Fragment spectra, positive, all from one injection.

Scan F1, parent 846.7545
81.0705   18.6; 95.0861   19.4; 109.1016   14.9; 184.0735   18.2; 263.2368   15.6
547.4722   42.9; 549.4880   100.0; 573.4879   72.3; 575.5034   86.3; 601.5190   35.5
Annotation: Level 3: TG 50:3 | C53H96O6 | [M+NH4]+. Retention time: 68.0 min.
Annotated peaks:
- 81.0705 = C6H9+
- 95.0861 = C7H11+
- 109.1016 = C8H13+
- 263.2368 = C18H31O+
- 547.4722 = C35H63O4+
- 549.4880 = C35H65O4+
- 573.4879 = C37H65O4+
- 575.5034 = C37H67O4+
- 601.5190 = C39H69O4+

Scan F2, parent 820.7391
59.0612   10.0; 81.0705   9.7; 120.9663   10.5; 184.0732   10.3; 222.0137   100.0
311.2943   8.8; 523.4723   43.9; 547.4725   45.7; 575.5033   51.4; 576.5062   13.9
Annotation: [M+NH4]+ of TG 48:2, C51H94O6 (rule-based lipid annotation). Retention time: 68.0 min.
Annotated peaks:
- 81.0705 = C6H9+
- 311.2943 = C20H39O2+
- 523.4723 = C33H63O4+
- 547.4725 = C35H63O4+
- 575.5033 = C37H67O4+

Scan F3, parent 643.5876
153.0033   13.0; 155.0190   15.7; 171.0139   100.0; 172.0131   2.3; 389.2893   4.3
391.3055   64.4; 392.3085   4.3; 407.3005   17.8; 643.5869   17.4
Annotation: Not annotated. Retention time: 67.6 min.

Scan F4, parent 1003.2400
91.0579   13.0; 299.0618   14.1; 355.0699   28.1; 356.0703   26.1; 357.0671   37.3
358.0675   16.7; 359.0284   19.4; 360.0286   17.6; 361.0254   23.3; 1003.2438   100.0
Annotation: No confident match or formula. Retention time: 67.9 min.

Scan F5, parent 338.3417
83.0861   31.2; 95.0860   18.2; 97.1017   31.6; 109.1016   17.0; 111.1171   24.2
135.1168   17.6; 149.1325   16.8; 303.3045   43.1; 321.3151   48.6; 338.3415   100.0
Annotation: C22H43NO, seen as [M+H]+: FA 22:1 amide. Retention time: 64.5 min.
Annotated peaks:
- 83.0861 = C6H11+
- 95.0860 = C7H11+
- 97.1017 = C7H13+
- 109.1016 = C8H13+
- 111.1171 = C8H15+
- 135.1168 = C10H15+
- 149.1325 = C11H17+
- 303.3045 = C22H39+ (H2O + NH3 lost)
- 321.3151 = C22H41O+ (NH3 lost)
- 338.3415 = C22H44NO+ (precursor)

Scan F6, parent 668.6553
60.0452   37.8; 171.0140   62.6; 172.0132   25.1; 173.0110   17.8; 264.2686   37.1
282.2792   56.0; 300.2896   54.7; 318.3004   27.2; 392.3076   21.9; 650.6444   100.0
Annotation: Ion C42H86NO4+, likely [M+H]+ of C42H85NO4; structure open. Retention time: 67.7 min.
Annotated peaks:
- 60.0452 = C2H6NO+
- 264.2686 = C18H34N+
- 282.2792 = C18H36NO+
- 300.2896 = C18H38NO2+
- 318.3004 = C18H40NO3+
- 650.6444 = C42H84NO3+ (H2O lost)

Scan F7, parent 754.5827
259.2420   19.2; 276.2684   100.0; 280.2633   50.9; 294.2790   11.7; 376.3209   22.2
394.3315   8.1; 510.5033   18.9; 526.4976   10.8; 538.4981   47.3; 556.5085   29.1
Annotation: Ion C43H80NO9+, likely [M+H]+ of C43H79NO9; structure open. Retention time: 64.4 min.
Annotated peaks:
- 259.2420 = C19H31+
- 276.2684 = C19H34N+
- 280.2633 = C18H34NO+
- 294.2790 = C19H36NO+
- 376.3209 = C24H42NO2+
- 394.3315 = C24H44NO3+
- 510.5033 = C36H64N+

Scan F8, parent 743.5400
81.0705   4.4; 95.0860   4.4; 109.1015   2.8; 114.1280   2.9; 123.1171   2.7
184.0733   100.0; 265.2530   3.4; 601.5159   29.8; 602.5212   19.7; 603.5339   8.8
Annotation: No annotation. Retention time: 67.9 min.

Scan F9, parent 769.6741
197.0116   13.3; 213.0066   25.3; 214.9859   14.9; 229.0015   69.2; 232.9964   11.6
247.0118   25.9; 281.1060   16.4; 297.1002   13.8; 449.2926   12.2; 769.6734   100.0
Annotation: Unknown. Retention time: 67.0 min.

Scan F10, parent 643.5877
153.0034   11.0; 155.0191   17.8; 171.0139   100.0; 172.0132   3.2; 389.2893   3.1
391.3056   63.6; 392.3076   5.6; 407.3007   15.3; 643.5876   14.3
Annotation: No confident match or formula. Retention time: 64.3 min.

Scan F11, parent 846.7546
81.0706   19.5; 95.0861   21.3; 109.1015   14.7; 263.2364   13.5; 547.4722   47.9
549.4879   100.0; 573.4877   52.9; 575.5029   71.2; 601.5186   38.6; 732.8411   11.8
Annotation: [M+NH4]+ of TG 50:3, C53H96O6 (rule-based lipid annotation). Retention time: 67.2 min.
Annotated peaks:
- 81.0706 = C6H9+
- 95.0861 = C7H11+
- 109.1015 = C8H13+
- 547.4722 = C35H63O4+
- 549.4879 = C35H65O4+
- 573.4877 = C37H65O4+
- 575.5029 = C37H67O4+
- 601.5186 = C39H69O4+

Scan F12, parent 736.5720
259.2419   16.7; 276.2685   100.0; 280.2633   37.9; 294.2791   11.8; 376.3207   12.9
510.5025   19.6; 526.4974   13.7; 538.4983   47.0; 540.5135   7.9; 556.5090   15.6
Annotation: Ion C43H78NO8+, likely [M+H]+ of C43H77NO8; structure open. Retention time: 64.1 min.
Annotated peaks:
- 259.2419 = C19H31+
- 276.2685 = C19H34N+
- 280.2633 = C18H34NO+
- 294.2791 = C19H36NO+
- 376.3207 = C24H42NO2+
- 538.4983 = C37H64NO+
- 556.5090 = C37H66NO2+

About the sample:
Organism: Aspergillus nidulans
Instrument: Q Exactive
Preparation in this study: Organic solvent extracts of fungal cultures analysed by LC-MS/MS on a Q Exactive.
Genotype: wild type
Strain: FGSC A4
Extract: organic solvent extract
Dataset: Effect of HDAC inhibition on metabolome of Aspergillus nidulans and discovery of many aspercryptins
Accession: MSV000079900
